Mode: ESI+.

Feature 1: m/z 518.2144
Mz:77.102, ab:2.7
Mz:91.969, ab:5.3
Mz:109.912, ab:2.4
Mz:112.943, ab:3.0
Mz:174.128, ab:3.0
Mz:184.074, ab:7.5
Mz:186.053, ab:6.6
Mz:240.099, ab:11.1, assignment:C12H16O5+•
Mz:268.130, ab:3.2, assignment:C15H19NNaO2+
Mz:349.164, ab:3.6
Mz:365.157, ab:3.1, assignment:C17H26NaO7+
Mz:367.175, ab:18.7
Mz:383.170, ab:4.3
Mz:430.202, ab:3.6
Mz:456.212, ab:11.8
Mz:474.224, ab:100.0, assignment:C27H33NNaO5+
Mz:518.212, ab:81.6, assignment:C28H33NNaO7+ precursor
Assignment: C28H33NO7, [M+Na]+: Cytochalasine or an isomer (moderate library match). CC1CC=CC2C3OC3(C)C(C)C3C(Cc4ccccc4)N=C(O)C23OC(=O)OC=CC(C)(O)C1=O. (Alkaloids and derivatives > Cytochalasans). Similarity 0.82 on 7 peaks. Eluted at 3.3 min.

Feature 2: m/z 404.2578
Mz:55.055, ab:23.2, assignment:C4H7+
Mz:83.050, ab:54.0, assignment:C5H7O+
Mz:91.055, ab:16.0, assignment:C7H7+
Mz:117.070, ab:10.1, assignment:C9H9+
Mz:119.086, ab:25.5, assignment:C9H11+
Mz:120.081, ab:34.3, assignment:C8H10N+
Mz:121.065, ab:9.4, assignment:C8H9O+
Mz:125.096, ab:9.5, assignment:C8H13O+
Mz:133.101, ab:14.6, assignment:C10H13+
Mz:145.101, ab:66.2, assignment:C11H13+
Mz:173.096, ab:31.8, assignment:C12H13O+
Mz:174.091, ab:20.8, assignment:C11H12NO+
Mz:200.108, ab:7.9, assignment:C13H14NO+
Mz:266.154, ab:22.5, assignment:C18H20NO+
Mz:292.169, ab:58.6, assignment:C20H22NO+
Mz:322.217, ab:15.0, assignment:C22H28NO+
Mz:386.245, ab:7.6
Mz:404.257, ab:100.0, assignment:C27H34NO2+ precursor
Assignment: The ion is C27H34NO2+. Possibly formed in the source. (p = 0.93). Eluted at 3.3 min.

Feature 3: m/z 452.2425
Mz:91.055, ab:100.0, assignment:C7H7+
Mz:105.070, ab:28.8, assignment:C8H9+
Mz:109.065, ab:30.3, assignment:C7H9O+
Mz:117.070, ab:30.4, assignment:C9H9+
Mz:119.086, ab:23.1, assignment:C9H11+
Mz:120.081, ab:92.7, assignment:C8H10N+
Mz:131.086, ab:21.1, assignment:C10H11+
Mz:145.101, ab:20.9, assignment:C11H13+
Mz:147.080, ab:23.7, assignment:C10H11O+
Mz:172.075, ab:20.3, assignment:C11H10NO+
Mz:200.106, ab:25.6
Mz:226.122, ab:19.7
Mz:236.107, ab:21.6, assignment:C16H14NO+
Mz:390.205, ab:49.4
Mz:398.210, ab:22.6, assignment:C24H30O5+•
Mz:416.221, ab:49.2, assignment:C27H30NO3+
Mz:434.231, ab:95.1
Mz:452.239, ab:28.3, assignment:C27H34NO5+ precursor
Assignment: The ion is C27H34NO5+. (p = 1.00). Eluted at 3.3 min.

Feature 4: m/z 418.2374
Mz:91.055, ab:31.4, assignment:C7H7+
Mz:95.050, ab:6.8, assignment:C6H7O+
Mz:105.070, ab:7.3, assignment:C8H9+
Mz:109.065, ab:100.0, assignment:C7H9O+
Mz:119.085, ab:6.1, assignment:C9H11+
Mz:120.081, ab:19.6, assignment:C8H10N+
Mz:135.080, ab:15.4, assignment:C9H11O+
Mz:147.080, ab:11.5, assignment:C10H11O+
Mz:169.102, ab:6.9, assignment:C13H13+
Mz:225.163, ab:7.6
Mz:235.148, ab:6.4, assignment:C18H19+
Mz:253.159, ab:9.0, assignment:C18H21O+
Mz:264.138, ab:5.9, assignment:C18H18NO+
Mz:281.154, ab:8.9, assignment:C19H21O2+
Mz:336.194, ab:7.3
Mz:374.211, ab:7.4, assignment:C25H28NO2+
Mz:400.227, ab:34.4, assignment:C27H30NO2+
Mz:418.237, ab:70.2, assignment:C27H32NO3+ precursor
Assignment: Best ion formula, uncertain: C27H32NO3+. (p = 0.76). Eluted at 3.3 min.

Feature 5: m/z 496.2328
Mz:71.050, ab:16.7, assignment:C4H7O+
Mz:81.071, ab:18.3, assignment:C6H9+
Mz:91.055, ab:24.2, assignment:C7H7+
Mz:91.970, ab:14.5
Mz:93.070, ab:11.2, assignment:C7H9+
Mz:95.049, ab:11.5, assignment:C6H7O+
Mz:105.070, ab:20.7, assignment:C8H9+
Mz:107.049, ab:70.9, assignment:C7H7O+
Mz:109.065, ab:100.0, assignment:C7H9O+
Mz:119.086, ab:15.3, assignment:C9H11+
Mz:120.081, ab:17.5, assignment:C8H10N+
Mz:133.101, ab:17.4, assignment:C10H13+
Mz:136.076, ab:16.1, assignment:C8H10NO+
Mz:147.080, ab:15.9, assignment:C10H11O+
Mz:161.096, ab:14.4, assignment:C11H13O+
Mz:240.138, ab:16.9, assignment:C16H18NO+
Mz:274.144, ab:11.7, assignment:C16H20NO3+
Mz:496.231, ab:11.6, assignment:C28H34NO7+ precursor
Assignment: The ion is C28H34NO7+. (p = 1.00). Eluted at 3.3 min.

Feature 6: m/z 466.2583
Mz:91.055, ab:46.5, assignment:C7H7+
Mz:93.070, ab:18.6, assignment:C7H9+
Mz:105.070, ab:18.9, assignment:C8H9+
Mz:119.086, ab:30.6, assignment:C9H11+
Mz:120.081, ab:60.8, assignment:C8H10N+
Mz:127.039, ab:28.9, assignment:C6H7O3+
Mz:139.075, ab:19.0, assignment:C8H11O2+
Mz:145.101, ab:98.2, assignment:C11H13+
Mz:173.096, ab:37.4, assignment:C12H13O+
Mz:174.091, ab:20.7, assignment:C11H12NO+
Mz:258.149, ab:18.2, assignment:C16H20NO2+
Mz:266.155, ab:24.1, assignment:C18H20NO+
Mz:292.169, ab:77.0, assignment:C17H24O4+•
Mz:322.216, ab:21.5, assignment:C22H28NO+
Mz:404.258, ab:60.1, assignment:C27H34NO2+
Mz:430.238, ab:44.2, assignment:C28H32NO3+
Mz:448.248, ab:100.0, assignment:C28H34NO4+
Mz:466.260, ab:31.9, assignment:C28H36NO5+ precursor
Assignment: The ion is C28H36NO5+. (p = 1.00). Eluted at 3.3 min.

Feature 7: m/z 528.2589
Mz:91.055, ab:95.2, assignment:C7H7+
Mz:105.070, ab:21.1, assignment:C8H9+
Mz:109.065, ab:17.7, assignment:C7H9O+
Mz:119.086, ab:21.6, assignment:C9H11+
Mz:120.081, ab:52.3, assignment:C8H10N+
Mz:121.065, ab:21.9, assignment:C8H9O+
Mz:135.080, ab:24.2, assignment:C9H11O+
Mz:147.080, ab:16.3, assignment:C10H11O+
Mz:171.080, ab:19.0, assignment:C12H11O+
Mz:200.107, ab:22.8, assignment:C13H14NO+
Mz:236.106, ab:20.3
Mz:252.138, ab:19.3, assignment:C17H18NO+
Mz:264.138, ab:23.9, assignment:C18H18NO+
Mz:372.196, ab:16.1, assignment:C22H28O5+•
Mz:390.205, ab:100.0, assignment:C22H30O6+•
Mz:398.210, ab:22.9, assignment:C24H30O5+•
Mz:416.221, ab:46.9, assignment:C24H32O6+•
Mz:434.232, ab:84.1, assignment:C27H32NO4+
Assignment: C29H38NO8+; most likely C29H37NO8 as [M+H]+. No structure assigned. Likely class: Isoindoles and derivatives. (p = 0.96). Eluted at 3.4 min.
Chance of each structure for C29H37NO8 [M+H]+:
- COC(=O)OC12C(=O)NC(Cc3ccccc3)C1C(C)C1(C)OC1C2C=CCC(C)C(=O)C(C)(O)CC=O, p=0.15
- Cytochalasin Z19, C=C1C(C)C2C(Cc3ccccc3)NC(=O)C2(OC(=O)OC)C(C=CCC(C)C(=O)C(C)(O)CC=O)C1O, p=0.06
- something else, p=0.79

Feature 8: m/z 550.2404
Mz:240.099, ab:5.7
Mz:321.134, ab:8.1, assignment:C17H21O6+
Mz:324.121, ab:2.4
Mz:331.154, ab:4.1, assignment:C19H23O5+
Mz:339.145, ab:8.2, assignment:C17H23O7+
Mz:383.170, ab:4.0
Mz:412.188, ab:8.0, assignment:C25H27NNaO3+
Mz:430.198, ab:82.1
Mz:456.215, ab:3.1
Mz:474.225, ab:100.0, assignment:C27H33NNaO5+
Mz:550.241, ab:86.3, assignment:C29H37NNaO8+ precursor
Assignment: C29H37NNaO8+; most likely C29H37NO8 as [M+Na]+. No structure assigned. Likely class: Isoindoles and derivatives. (p = 0.96). Eluted at 3.4 min.
Chance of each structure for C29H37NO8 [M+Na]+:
- COC(=O)OC12C(=O)NC(Cc3ccccc3)C1C(C)C1(C)OC1C2C=CCC(C)C(=O)C(C)(O)CC=O, p=0.41
- Cytochalasin Z19, C=C1C(C)C2C(Cc3ccccc3)NC(=O)C2(OC(=O)OC)C(C=CCC(C)C(=O)C(C)(O)CC=O)C1O, p=0.09
- something else, p=0.50

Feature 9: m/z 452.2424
Mz:69.034, ab:16.1, assignment:C4H5O+
Mz:91.055, ab:67.0, assignment:C7H7+
Mz:105.070, ab:13.6, assignment:C8H9+
Mz:107.086, ab:15.1, assignment:C8H11+
Mz:119.086, ab:13.1, assignment:C9H11+
Mz:120.081, ab:53.1, assignment:C8H10N+
Mz:135.081, ab:13.0, assignment:C9H11O+
Mz:147.080, ab:14.3, assignment:C10H11O+
Mz:159.081, ab:17.3, assignment:C11H11O+
Mz:200.107, ab:21.9, assignment:C13H14NO+
Mz:226.123, ab:13.4, assignment:C15H16NO+
Mz:236.107, ab:14.1, assignment:C16H14NO+
Mz:264.138, ab:13.5, assignment:C18H18NO+
Mz:390.205, ab:53.9
Mz:398.211, ab:15.2, assignment:C24H30O5+•
Mz:416.221, ab:37.8
Mz:434.232, ab:100.0, assignment:C27H32NO4+
Mz:452.244, ab:43.7, assignment:C27H34NO5+ precursor
Assignment: The ion is C27H34NO5+. (p = 1.00). Eluted at 3.4 min.

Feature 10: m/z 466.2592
Mz:91.055, ab:48.9, assignment:C7H7+
Mz:105.070, ab:12.6, assignment:C8H9+
Mz:107.086, ab:12.1, assignment:C8H11+
Mz:119.086, ab:27.8, assignment:C9H11+
Mz:120.081, ab:51.5, assignment:C8H10N+
Mz:121.065, ab:14.9, assignment:C8H9O+
Mz:135.080, ab:19.2, assignment:C9H11O+
Mz:139.075, ab:28.9, assignment:C8H11O2+
Mz:145.101, ab:19.3, assignment:C11H13+
Mz:147.081, ab:17.4, assignment:C10H11O+
Mz:159.081, ab:12.7, assignment:C11H11O+
Mz:172.076, ab:13.5, assignment:C11H10NO+
Mz:258.149, ab:82.9, assignment:C16H20NO2+
Mz:292.169, ab:14.6, assignment:C17H24O4+•
Mz:416.223, ab:14.6, assignment:C27H30NO3+
Mz:430.237, ab:21.1
Mz:448.246, ab:26.4
Mz:466.259, ab:100.0, assignment:C28H36NO5+ precursor
Assignment: The ion is C28H36NO5+. (p = 0.95). Eluted at 3.5 min.

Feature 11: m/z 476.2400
Mz:95.086, ab:1.5, assignment:C7H11+
Mz:126.135, ab:1.4
Mz:139.112, ab:1.5, assignment:C9H15O+
Mz:202.024, ab:1.5
Mz:212.068, ab:22.6, assignment:C11H11NNaO2+
Mz:217.776, ab:1.4
Mz:287.162, ab:8.9, assignment:C16H24NaO3+
Mz:321.180, ab:1.5
Mz:322.354, ab:1.4
Mz:432.214, ab:28.4, assignment:C25H31NNaO4+
Mz:476.240, ab:100.0, assignment:C27H35NNaO5+ precursor
Assignment: The ion is C27H35NNaO5+. This ion alone may not settle the call. (p = 0.95). Eluted at 3.5 min.

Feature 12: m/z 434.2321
Mz:69.034, ab:12.3, assignment:C4H5O+
Mz:91.055, ab:59.8, assignment:C7H7+
Mz:105.070, ab:14.0, assignment:C8H9+
Mz:119.086, ab:12.1, assignment:C9H11+
Mz:120.081, ab:37.2, assignment:C8H10N+
Mz:131.086, ab:18.3, assignment:C10H11+
Mz:133.101, ab:12.3, assignment:C10H13+
Mz:135.080, ab:11.7, assignment:C9H11O+
Mz:145.101, ab:12.1, assignment:C11H13+
Mz:147.080, ab:10.3, assignment:C10H11O+
Mz:159.080, ab:41.7, assignment:C11H11O+
Mz:171.080, ab:10.4, assignment:C12H11O+
Mz:258.149, ab:11.3, assignment:C16H20NO2+
Mz:264.139, ab:10.9, assignment:C18H18NO+
Mz:388.227, ab:10.9, assignment:C26H30NO2+
Mz:398.212, ab:16.3, assignment:C27H28NO2+
Mz:416.221, ab:49.0
Mz:434.231, ab:100.0, assignment:C27H32NO4+ precursor
Assignment: The ion is C27H32NO4+. (p = 0.98). Eluted at 3.5 min.
Chance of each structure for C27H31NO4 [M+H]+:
- Asperchalasin F, CC1=CC(=O)OC1C(C)CC=CC1=C2C(=O)NC(Cc3ccccc3)C2C(C)C(C)C1=O, p=0.22
- something else, p=0.78

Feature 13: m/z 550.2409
Mz:81.917, ab:2.1
Mz:238.084, ab:2.8
Mz:240.099, ab:2.4
Mz:268.130, ab:2.2
Mz:321.134, ab:4.0, assignment:C17H21O6+
Mz:331.150, ab:2.0
Mz:339.143, ab:4.8, assignment:C15H24NaO7+
Mz:383.170, ab:2.8
Mz:412.189, ab:7.8, assignment:C25H27NNaO3+
Mz:430.199, ab:65.8, assignment:C25H29NNaO4+
Mz:447.388, ab:1.9
Mz:456.215, ab:3.1, assignment:C27H31NNaO4+
Mz:474.158, ab:3.3
Mz:474.225, ab:71.7, assignment:C27H33NNaO5+
Mz:550.240, ab:100.0, assignment:C29H37NNaO8+ precursor
Assignment: C29H37NNaO8+; most likely C29H37NO8 as [M+Na]+. No structure assigned. Likely class: Isoindoles and derivatives. (p = 0.96). Eluted at 3.5 min.
Chance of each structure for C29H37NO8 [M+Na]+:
- COC(=O)OC12C(=O)NC(Cc3ccccc3)C1C(C)C1(C)OC1C2C=CCC(C)C(=O)C(C)(O)CC=O, p=0.41
- Cytochalasin Z19, C=C1C(C)C2C(Cc3ccccc3)NC(=O)C2(OC(=O)OC)C(C=CCC(C)C(=O)C(C)(O)CC=O)C1O, p=0.09
- something else, p=0.50

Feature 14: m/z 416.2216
Mz:91.055, ab:20.3, assignment:C7H7+
Mz:93.070, ab:5.9, assignment:C7H9+
Mz:105.070, ab:6.4, assignment:C8H9+
Mz:109.065, ab:6.1, assignment:C7H9O+
Mz:119.049, ab:5.9, assignment:C8H7O+
Mz:120.081, ab:23.8, assignment:C8H10N+
Mz:143.085, ab:7.4, assignment:C11H11+
Mz:145.101, ab:12.9, assignment:C11H13+
Mz:146.060, ab:6.0, assignment:C9H8NO+
Mz:159.081, ab:11.3, assignment:C11H11O+
Mz:171.080, ab:14.3, assignment:C12H11O+
Mz:247.148, ab:15.0, assignment:C19H19+
Mz:264.139, ab:11.0, assignment:C18H18NO+
Mz:278.154, ab:6.4, assignment:C19H20NO+
Mz:290.153, ab:22.4
Mz:370.216, ab:5.9, assignment:C26H28NO+
Mz:398.212, ab:18.1, assignment:C27H28NO2+
Mz:416.222, ab:100.0, assignment:C27H30NO3+ precursor
Assignment: The ion is C27H30NO3+. (p = 0.92). Eluted at 3.5 min.

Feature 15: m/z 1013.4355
Mz:91.963, ab:3.7
Mz:288.135, ab:3.3
Mz:331.153, ab:2.7
Mz:365.160, ab:2.9
Mz:383.168, ab:4.7
Mz:428.221, ab:6.0, assignment:C26H31NNaO3+
Mz:430.196, ab:5.3
Mz:438.205, ab:2.9
Mz:456.214, ab:12.6
Mz:474.225, ab:62.7, assignment:C27H33NNaO5+
Mz:476.239, ab:10.5, assignment:C36H30N+
Mz:477.243, ab:6.5
Mz:505.555, ab:2.7
Mz:518.136, ab:4.9, assignment:C33H21NNaO4+
Mz:518.213, ab:100.0, assignment:C37H28NO2+
Mz:550.241, ab:3.1
Mz:771.442, ab:2.9
Assignment: The ion is C56H66N2NaO14+. (p = 0.98). Eluted at 3.5 min.

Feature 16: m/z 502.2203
Mz:83.980, ab:6.4
Mz:240.099, ab:25.0, assignment:C13H15NNaO2+
Mz:367.172, ab:14.0
Mz:440.217, ab:8.7
Mz:458.230, ab:100.0, assignment:C27H33NNaO4+
Mz:502.220, ab:85.2, assignment:C28H33NNaO6+ precursor
Assignment: C28H33NNaO6+; most likely C28H33NO6 as [M+Na]+. No structure assigned. Likely class: Isoindoles and derivatives. (p = 0.98). Eluted at 3.5 min.
Chance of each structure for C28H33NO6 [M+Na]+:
- CC1C=COC(=O)OC23C(O)=NC(Cc4ccccc4)C2C(C)C2(C)OC2C3C=CCC(C)C1=O, p=0.09
- CC1=C(C)C2C(Cc3ccccc3)NC(=O)C23OC(=O)OC=CC(C)C(=O)C(C)CC=CC3C1O (in silico), p=0.03
- something else, p=0.88

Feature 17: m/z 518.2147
Mz:77.030, ab:1.6
Mz:91.969, ab:1.8
Mz:184.075, ab:1.8
Mz:240.099, ab:2.9, assignment:C13H15NNaO2+
Mz:268.129, ab:2.3
Mz:316.131, ab:2.5, assignment:C19H19NNaO2+
Mz:365.160, ab:3.9, assignment:C19H25O7+
Mz:383.170, ab:7.8, assignment:C20H26NNaO5+•
Mz:410.212, ab:2.1
Mz:428.218, ab:8.6
Mz:430.198, ab:5.6
Mz:456.215, ab:17.3, assignment:C27H31NNaO4+
Mz:474.225, ab:59.8, assignment:C27H33NNaO5+
Mz:518.214, ab:100.0, assignment:C28H33NNaO7+ precursor
Assignment: The ion is C28H33NNaO7+. Likely class: Cytochalasans. (p = 1.00). Eluted at 3.6 min.

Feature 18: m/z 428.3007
Mz:67.055, ab:5.3, assignment:C5H7+
Mz:69.071, ab:9.3, assignment:C5H9+
Mz:81.070, ab:15.5, assignment:C6H9+
Mz:83.086, ab:4.2, assignment:C6H11+
Mz:95.086, ab:16.3, assignment:C7H11+
Mz:96.081, ab:6.6, assignment:C6H10N+
Mz:97.102, ab:4.4, assignment:C7H13+
Mz:108.081, ab:5.2, assignment:C7H10N+
Mz:109.101, ab:4.7, assignment:C8H13+
Mz:126.092, ab:22.9, assignment:C7H12NO+
Mz:154.086, ab:8.7, assignment:C8H12NO2+
Mz:172.096, ab:41.8, assignment:C8H14NO3+
Mz:177.929, ab:4.0
Mz:190.107, ab:22.7, assignment:C8H16NO4+
Mz:392.279, ab:100.0, assignment:C23H38NO4+
Mz:406.861, ab:3.5
Mz:410.289, ab:36.5
Mz:428.299, ab:13.5, assignment:C23H42NO6+ precursor
Assignment: The ion is C23H42NO6+. (p = 0.99). Eluted at 3.6 min.

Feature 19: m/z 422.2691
Mz:91.055, ab:37.8, assignment:C7H7+
Mz:93.070, ab:14.0, assignment:C7H9+
Mz:95.086, ab:20.0, assignment:C7H11+
Mz:107.086, ab:13.6, assignment:C8H11+
Mz:109.101, ab:13.3, assignment:C8H13+
Mz:119.086, ab:62.2, assignment:C9H11+
Mz:120.081, ab:69.7, assignment:C8H10N+
Mz:121.065, ab:21.6, assignment:C8H9O+
Mz:121.101, ab:14.5, assignment:C9H13+
Mz:133.101, ab:29.2, assignment:C10H13+
Mz:135.080, ab:12.6, assignment:C9H11O+
Mz:145.101, ab:14.1, assignment:C11H13+
Mz:174.091, ab:28.2, assignment:C11H12NO+
Mz:266.154, ab:39.0, assignment:C18H20NO+
Mz:376.262, ab:23.3
Mz:386.247, ab:12.6
Mz:404.259, ab:53.5, assignment:C27H34NO2+
Mz:422.269, ab:100.0, assignment:C27H36NO3+ precursor
Assignment: The ion is C27H36NO3+. (p = 1.00). Eluted at 3.7 min.

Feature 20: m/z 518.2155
Mz:91.055, ab:1.6
Mz:130.086, ab:1.5
Mz:201.785, ab:1.3
Mz:240.099, ab:4.6
Mz:268.131, ab:4.5, assignment:C15H19NNaO2+
Mz:316.167, ab:2.0
Mz:326.150, ab:2.2
Mz:358.177, ab:2.5
Mz:360.193, ab:2.1
Mz:365.159, ab:5.1
Mz:383.172, ab:7.3, assignment:C20H26NNaO5+•
Mz:410.206, ab:2.3
Mz:428.220, ab:6.6, assignment:C26H31NNaO3+
Mz:430.197, ab:4.7
Mz:449.402, ab:1.5
Mz:456.214, ab:14.7
Mz:474.225, ab:60.4, assignment:C27H33NNaO5+
Mz:518.212, ab:100.0, assignment:C28H33NNaO7+ precursor
Assignment: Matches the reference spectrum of Cytochalasine. Formula C28H33NO7, ion [M+Na]+, structure CC1CC=CC2C3OC3(C)C(C)C3C(Cc4ccccc4)N=C(O)C23OC(=O)OC=CC(C)(O)C1=O. Belongs to Alkaloids and derivatives / Cytochalasans. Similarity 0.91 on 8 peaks. Eluted at 3.7 min.

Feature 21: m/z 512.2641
Mz:81.070, ab:5.4, assignment:C6H9+
Mz:85.065, ab:5.1, assignment:C5H9O+
Mz:91.055, ab:18.1, assignment:C7H7+
Mz:105.070, ab:7.3, assignment:C8H9+
Mz:109.065, ab:100.0, assignment:C7H9O+
Mz:119.085, ab:8.3, assignment:C9H11+
Mz:120.081, ab:18.5, assignment:C8H10N+
Mz:143.085, ab:5.0, assignment:C11H11+
Mz:145.101, ab:9.5, assignment:C11H13+
Mz:149.096, ab:4.5, assignment:C10H13O+
Mz:308.164, ab:5.9
Mz:310.180, ab:5.9, assignment:C20H24NO2+
Mz:336.195, ab:9.5
Mz:400.226, ab:11.2, assignment:C27H30NO2+
Mz:418.238, ab:20.9, assignment:C27H32NO3+
Mz:436.251, ab:7.3, assignment:C27H34NO4+
Mz:466.225, ab:4.5, assignment:C27H32NO6+
Mz:494.254, ab:5.0, assignment:C29H36NO6+
Assignment: C29H38NO7+; most likely C29H37NO7 as [M+H]+. No structure assigned. Likely class: Isoindoles and derivatives. (p = 0.87). Eluted at 3.8 min.

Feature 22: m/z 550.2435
Mz:82.892, ab:5.2
Mz:91.964, ab:10.4
Mz:167.203, ab:4.7
Mz:321.132, ab:4.7, assignment:C15H22NaO6+
Mz:347.923, ab:4.6
Mz:354.171, ab:4.5, assignment:C21H24NO4+
Mz:383.170, ab:6.3, assignment:C19H27O8+
Mz:430.198, ab:40.8, assignment:C25H29NNaO4+
Mz:456.214, ab:16.6, assignment:C27H31NNaO4+
Mz:474.225, ab:88.7, assignment:C27H33NNaO5+
Mz:504.208, ab:7.5
Mz:550.239, ab:100.0, assignment:C29H37NNaO8+ precursor
Assignment: C29H37NNaO8+; most likely C29H37NO8 as [M+Na]+. No structure assigned. Likely class: Isoindoles and derivatives. (p = 0.92). Eluted at 3.8 min.
Chance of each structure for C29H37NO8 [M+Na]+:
- COC(=O)OC12C(=O)NC(Cc3ccccc3)C1C(C)C1(C)OC1C2C=CCC(C)C(=O)C(C)(O)CC=O, p=0.41
- Cytochalasin Z19, C=C1C(C)C2C(Cc3ccccc3)NC(=O)C2(OC(=O)OC)C(C=CCC(C)C(=O)C(C)(O)CC=O)C1O, p=0.09
- something else, p=0.50

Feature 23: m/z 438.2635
Mz:91.055, ab:46.5, assignment:C7H7+
Mz:93.070, ab:23.2, assignment:C7H9+
Mz:105.070, ab:18.6, assignment:C8H9+
Mz:107.086, ab:22.4, assignment:C8H11+
Mz:109.065, ab:44.5, assignment:C7H9O+
Mz:111.081, ab:16.7, assignment:C7H11O+
Mz:117.070, ab:16.1, assignment:C9H9+
Mz:119.086, ab:40.9, assignment:C9H11+
Mz:120.081, ab:48.1, assignment:C8H10N+
Mz:133.101, ab:23.5, assignment:C10H13+
Mz:135.117, ab:16.0, assignment:C10H15+
Mz:143.086, ab:18.4, assignment:C11H11+
Mz:145.101, ab:28.3, assignment:C11H13+
Mz:172.075, ab:26.5, assignment:C11H10NO+
Mz:308.163, ab:35.2
Mz:402.242, ab:91.4, assignment:C27H32NO2+
Mz:420.254, ab:100.0, assignment:C27H34NO3+
Mz:438.262, ab:41.7, assignment:C27H36NO4+ precursor
Assignment: The ion is C27H36NO4+. (p = 0.95). Eluted at 3.8 min.

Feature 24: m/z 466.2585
Mz:91.055, ab:44.4, assignment:C7H7+
Mz:101.060, ab:33.5, assignment:C5H9O2+
Mz:119.086, ab:29.5, assignment:C9H11+
Mz:120.081, ab:79.0, assignment:C8H10N+
Mz:121.065, ab:28.0, assignment:C8H9O+
Mz:133.101, ab:20.2, assignment:C10H13+
Mz:145.101, ab:44.5, assignment:C11H13+
Mz:173.096, ab:21.7, assignment:C12H13O+
Mz:265.160, ab:20.8, assignment:C19H21O+
Mz:266.154, ab:21.0, assignment:C18H20NO+
Mz:280.169, ab:17.7, assignment:C19H22NO+
Mz:292.169, ab:19.7, assignment:C20H22NO+
Mz:412.226, ab:16.4, assignment:C25H32O5+•
Mz:418.235, ab:28.3
Mz:430.237, ab:42.7, assignment:C28H32NO3+
Mz:436.248, ab:33.3, assignment:C27H34NO4+
Mz:448.248, ab:88.1, assignment:C28H34NO4+
Mz:466.258, ab:100.0, assignment:C28H36NO5+ precursor
Assignment: Best ion formula, uncertain: C28H36NO5+. (p = 0.70). Eluted at 3.9 min.

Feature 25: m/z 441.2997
Mz:69.071, ab:15.2, assignment:C5H9+
Mz:81.071, ab:54.5, assignment:C6H9+
Mz:83.086, ab:29.6, assignment:C6H11+
Mz:95.086, ab:22.4, assignment:C7H11+
Mz:99.081, ab:10.4, assignment:C6H11O+
Mz:121.101, ab:10.6, assignment:C9H13+
Mz:123.117, ab:59.6, assignment:C9H15+
Mz:131.085, ab:11.2, assignment:C10H11+
Mz:133.101, ab:10.2, assignment:C10H13+
Mz:137.060, ab:19.9, assignment:C8H9O2+
Mz:189.091, ab:16.9, assignment:C12H13O2+
Mz:191.106, ab:12.6, assignment:C12H15O2+
Mz:239.143, ab:10.6, assignment:C17H19O+
Mz:257.155, ab:18.9, assignment:C17H21O2+
Mz:281.153, ab:19.4
Mz:299.164, ab:50.1, assignment:C19H23O3+
Mz:423.288, ab:33.9
Mz:441.299, ab:100.0, assignment:C28H41O4+ precursor
Assignment: The ion is C28H41O4+. (p = 0.99). Eluted at 4.0 min.

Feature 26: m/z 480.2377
Mz:71.050, ab:21.2, assignment:C4H7O+
Mz:79.055, ab:7.8, assignment:C6H7+
Mz:81.071, ab:13.2, assignment:C6H9+
Mz:91.055, ab:36.3, assignment:C7H7+
Mz:109.065, ab:100.0, assignment:C7H9O+
Mz:119.086, ab:8.0, assignment:C9H11+
Mz:120.081, ab:32.8, assignment:C8H10N+
Mz:133.101, ab:12.5, assignment:C10H13+
Mz:135.081, ab:9.7, assignment:C9H11O+
Mz:145.101, ab:11.9, assignment:C11H13+
Mz:155.070, ab:7.3, assignment:C8H11O3+
Mz:161.096, ab:10.9, assignment:C11H13O+
Mz:171.117, ab:8.4, assignment:C13H15+
Mz:172.076, ab:7.4, assignment:C11H10NO+
Mz:173.132, ab:10.0, assignment:C13H17+
Mz:258.149, ab:18.8, assignment:C16H20NO2+
Mz:310.180, ab:9.6, assignment:C20H24NO2+
Mz:338.211, ab:9.5, assignment:C22H28NO2+
Assignment: The ion is C28H34NO6+. (p = 0.98). Eluted at 4.0 min.
Chance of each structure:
- CC1CC=CC2C3OC3(C)C(C)C3C(Cc4ccccc4)NC(=O)C23OC(=O)OCCC(C)(O)C1=O as [M+H-H2O]+, p=0.10
- CC1C=COC(=O)OC23C(O)=NC(Cc4ccccc4)C2C(C)C2(C)OC2C3C=CCC(C)C1=O as [M+H]+, p=0.07
- something else, p=0.83

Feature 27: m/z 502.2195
Mz:226.083, ab:2.4
Mz:240.099, ab:7.2
Mz:268.131, ab:4.1, assignment:C15H19NNaO2+
Mz:324.158, ab:2.0
Mz:349.165, ab:6.1
Mz:367.176, ab:23.1, assignment:C20H26NNaO4+•
Mz:428.220, ab:4.3, assignment:C26H31NNaO3+
Mz:440.219, ab:5.5, assignment:C27H31NNaO3+
Mz:458.230, ab:100.0, assignment:C27H33NNaO4+
Mz:502.219, ab:76.9, assignment:C28H33NNaO6+ precursor
Assignment: Level 3: related to the [M+Na]+ ion of Cytochalasine, CC1CC=CC2C3OC3(C)C(C)C3C(Cc4ccccc4)N=C(O)C23OC(=O)OC=CC(C)(O)C1=O, with -O (-15.9949 Da). Likely C28H33NO6, observed as [M+Na]+. Likely change: one oxygen fewer (a deoxy form). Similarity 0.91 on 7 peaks. Eluted at 4.0 min.

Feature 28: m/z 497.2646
Mz:71.050, ab:24.6, assignment:C4H7O+
Mz:81.071, ab:10.1, assignment:C6H9+
Mz:91.055, ab:30.9, assignment:C7H7+
Mz:105.070, ab:7.4, assignment:C8H9+
Mz:109.065, ab:100.0, assignment:C7H9O+
Mz:119.086, ab:6.3, assignment:C9H11+
Mz:120.081, ab:22.4, assignment:C8H10N+
Mz:133.101, ab:11.0, assignment:C10H13+
Mz:135.080, ab:8.4, assignment:C9H11O+
Mz:145.101, ab:6.6, assignment:C11H13+
Mz:161.096, ab:11.0, assignment:C11H13O+
Mz:172.075, ab:6.1
Mz:173.132, ab:7.0, assignment:C13H17+
Mz:258.148, ab:15.7
Mz:310.180, ab:8.0, assignment:C20H24NO2+
Mz:338.211, ab:10.2, assignment:C22H28NO2+
Mz:418.240, ab:6.3, assignment:C27H32NO3+
Mz:480.238, ab:37.1, assignment:C28H34NO6+
Assignment: C28H37N2O6+; most likely C28H33NO6 as [M+NH4]+. No structure assigned. (p = 0.99). Eluted at 4.0 min.
Chance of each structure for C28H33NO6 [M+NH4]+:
- CC1C=COC(=O)OC23C(O)=NC(Cc4ccccc4)C2C(C)C2(C)OC2C3C=CCC(C)C1=O, p=0.28
- something else, p=0.72

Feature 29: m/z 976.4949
Mz:71.050, ab:7.5, assignment:C4H7O+
Mz:81.071, ab:7.2, assignment:C6H9+
Mz:91.055, ab:19.8, assignment:C7H7+
Mz:95.050, ab:5.6, assignment:C6H7O+
Mz:105.070, ab:5.9, assignment:C8H9+
Mz:109.065, ab:62.1, assignment:C7H9O+
Mz:120.081, ab:18.2, assignment:C8H10N+
Mz:133.101, ab:9.2, assignment:C10H13+
Mz:155.071, ab:9.8, assignment:C8H11O3+
Mz:161.095, ab:8.9
Mz:173.132, ab:6.7, assignment:C13H17+
Mz:186.130, ab:6.6
Mz:225.165, ab:6.2, assignment:C17H21+
Mz:226.122, ab:5.7
Mz:258.149, ab:17.4, assignment:C16H20NO2+
Mz:480.238, ab:100.0, assignment:C28H34NO6+
Mz:650.823, ab:5.6
Mz:771.829, ab:5.6
Assignment: C56H70N3O12+; most likely C28H33NO6 as [2M+NH4]+. No structure assigned. This ion alone may not settle the call. (p = 0.92). Eluted at 4.0 min.

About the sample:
Source: Solanum tuberosum
MS platform: Orbitrap
Extract: methanol with 1% acetic acid
Material: tuber skin (periderm)
Keywords: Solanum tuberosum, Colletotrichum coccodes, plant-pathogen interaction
